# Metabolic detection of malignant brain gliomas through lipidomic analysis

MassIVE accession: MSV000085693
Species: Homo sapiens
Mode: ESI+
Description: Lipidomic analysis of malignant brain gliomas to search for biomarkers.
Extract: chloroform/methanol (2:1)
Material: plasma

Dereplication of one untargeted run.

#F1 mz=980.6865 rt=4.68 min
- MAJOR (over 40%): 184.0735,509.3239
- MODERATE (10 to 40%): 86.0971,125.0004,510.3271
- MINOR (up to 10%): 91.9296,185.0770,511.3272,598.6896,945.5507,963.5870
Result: No confident match or formula.

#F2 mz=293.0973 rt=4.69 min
- MAJOR (over 40%): 132.0658 [C5H10NO3+],160.0606 [C6H10NO4+ from *CCN(CC(=O)O)CC(=O)O]
- MODERATE (10 to 40%): 86.0607 [C4H8NO+],114.0555 [C5H8NO2+],293.0984 [C10H17N2O8+ precursor]
- MINOR (up to 10%): 56.0503 [C3H6N+],60.0452 [C2H6NO+],74.0608 [C3H8NO+],88.0400 [C3H6NO2+],102.0554 [C4H8NO2+],161.0641,247.0922 [C9H15N2O6+ (loss of CH2O2)]
Result: C10H16N2O8, seen as [M+H]+. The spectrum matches EDTA, O=C(O)CN(CCN(CC(=O)O)CC(=O)O)CC(=O)O (MSI level 2). No standard was run, so an isomer is possible.

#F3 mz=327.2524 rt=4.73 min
- MAJOR (over 40%): 57.0708 [C4H9+],127.1121 [C8H15O+],327.2531 [C19H35O4+ precursor]
- MODERATE (10 to 40%): 109.1017 [C8H13+]
- MINOR (up to 10%): 66.9054,67.0550 [C5H7+],74.0608,96.9751,128.1156
Result: The ion is C19H35O4+. Possibly formed in the source. (p = 0.99)

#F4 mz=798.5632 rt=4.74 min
- MAJOR (over 40%): 184.0734
- MODERATE (10 to 40%): 86.0971 [C5H12N+],125.0000 [C2H6O4P+],780.5536 [C44H79NO8P+ (loss of H2O)]
- MINOR (up to 10%): 60.0816,185.0768,781.5578,798.5635 [C44H81NO9P+ precursor]
Result: Lipid PC 36:4;O (C44H80NO9P, [M+H]+); chains and positions are not fixed. (p = 0.93)

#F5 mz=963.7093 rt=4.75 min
- MAJOR (over 40%): 493.3507
- MODERATE (10 to 40%): 127.1121 [C8H15O+],184.0736,327.2533,349.2356 [C19H34NaO4+],494.3539
- MINOR (up to 10%): 86.0971,109.1014,125.0002
Result: The ion is C54H100NaO12+. Class: Glycerolipids. (p = 0.99)

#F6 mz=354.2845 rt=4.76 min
- MAJOR (over 40%): 103.0759 [C5H11O2+]
- MODERATE (10 to 40%): 59.0500 [C3H7O+],87.0447 [C4H7O2+]
- MINOR (up to 10%): 57.0708,89.0604,101.0966,104.0792,119.0706,163.1329,175.1330 [C9H19O3+],284.2953
Result: Likely formula C17H36O6 ([M+NH4]+, ion C17H40NO6+). (p = 0.95).
Chance of each structure for C17H36O6 [M+NH4]+: CCCCOCCOCCOCOCCOCCOCCCC: 0.42; not listed: 0.58

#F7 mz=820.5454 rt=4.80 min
- MAJOR (over 40%): 184.0736
- MODERATE (10 to 40%): 86.0971 [C5H12N+],125.0002,637.4808,820.5460 [C44H80NNaO9P+ precursor]
- MINOR (up to 10%): 60.0816 [C3H10N+],71.0739,104.1075,146.9820 [C2H5NaO4P+],185.0773,638.4843,756.5546,761.4726 [C41H71NaO9P+ (loss of C3H9N)],762.4788,788.5800
Result: The ion is C44H80NNaO9P+. Another ion of the same compound would help confirm this. (p = 0.94)

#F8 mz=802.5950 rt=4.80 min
- MAJOR (over 40%): 184.0735
- MODERATE (10 to 40%): 86.0971 [C5H12N+],125.0001 [C2H6O4P+]
- MINOR (up to 10%): 60.0817,185.0770,186.0782,219.1744,783.5675,784.5829,785.5880,802.5920 [C44H85NO9P+ precursor]
Result: Lipid PC 36:2;O (C44H84NO9P, [M+H]+); chains and positions are not fixed. (p = 0.93)
